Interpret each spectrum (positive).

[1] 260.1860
strong (>30%): 99.0442 [C5H7O2+]
medium (5-30%): 201.1123 [C10H17O4+ (C3H9N lost)] 260.1870 [C13H26NO4+ (precursor)]
-> The ion is C13H26NO4+. (p = 1.00). Retention 4.5 min.
Structure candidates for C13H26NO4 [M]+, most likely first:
  [4-carboxy-3-(3-methylbutanoyloxy)butyl]-trimethylazanium, CC(C)CC(=O)OC(CC[N+](C)(C)C)CC(=O)O: 0.09
  (4-carboxy-3-pentanoyloxybutyl)-trimethylazanium, CCCCC(=O)OC(CC[N+](C)(C)C)CC(=O)O: 0.05
  something else: 0.86

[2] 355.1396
strong (>30%): 89.0598 [C4H9O2+] 99.0806 [C6H11O+] 117.0548 [C5H9O3+] 133.0861 [C6H13O3+] 161.0963 [C11H13O+] 189.0910 [C12H13O2+] 203.1069 [C13H15O2+] 217.1224 [C14H17O2+] 231.1018 [C14H15O3+] 245.1174 [C15H17O3+] 259.0973 [C15H15O4+ (C2H8O4 lost)] 273.1126 [C16H17O4+ (CH6O4 lost)] 277.1086 291.1235 [C16H19O5+ (CH2O2 + H2O lost)] 309.1346 319.1185 [C17H19O6+ (2 H2O lost)] 337.1306 355.1430 [C17H23O8+ (precursor)]
-> C17H23O8+; most likely C17H22O8 as [M+H]+. No structure assigned. (p = 0.97). Retention 4.5 min.

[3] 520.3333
strong (>30%): 89.0599 [C4H9O2+ (piece *CCOCCO)] 133.0861 [C6H13O3+ (piece *CCOCCOCCO)]
medium (5-30%): 87.0442 [C4H7O2+] 177.1124 [C8H17O4+ (piece *CCOCCOCCOCCO)] 503.3068 [C22H47O12+ (NH3 lost)]
-> [M+NH4]+ of undecaethylene glycol (C22H46O12); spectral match. OCCOCCOCCOCCOCCOCCOCCOCCOCCOCCOCCO. (Organic oxygen compounds / Organooxygen compounds). Retention 4.4 min.

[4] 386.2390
strong (>30%): 87.0442 [C4H7O2+] 89.0598 [C4H9O2+] 99.0442 [C5H7O2+] 351.1445
medium (5-30%): 117.0547 [C5H9O3+] 131.0705 [C6H11O3+] 133.0861 [C6H13O3+] 245.1173 287.1278 291.1229 305.1020 305.1386 323.1127 323.1494 333.1336 351.1067 368.1282 369.1554
-> C16H36NO9+; most likely C16H32O9 as [M+NH4]+. No structure assigned. (p = 0.96). Retention 4.5 min.

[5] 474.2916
strong (>30%): 89.0599 [C4H9O2+] 133.0861 [C6H13O3+] 371.2282 [C16H35O9+]
medium (5-30%): 87.0442 [C4H7O2+] 177.1124 [C8H17O4+] 283.1753 [C12H27O7+]
-> C20H44NO11+; most likely C20H40O11 as [M+NH4]+. No structure assigned. (p = 0.92). Retention 4.5 min.

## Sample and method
Source given for the study: environmental samples
Mass spectrometer: Q Exactive
Preparation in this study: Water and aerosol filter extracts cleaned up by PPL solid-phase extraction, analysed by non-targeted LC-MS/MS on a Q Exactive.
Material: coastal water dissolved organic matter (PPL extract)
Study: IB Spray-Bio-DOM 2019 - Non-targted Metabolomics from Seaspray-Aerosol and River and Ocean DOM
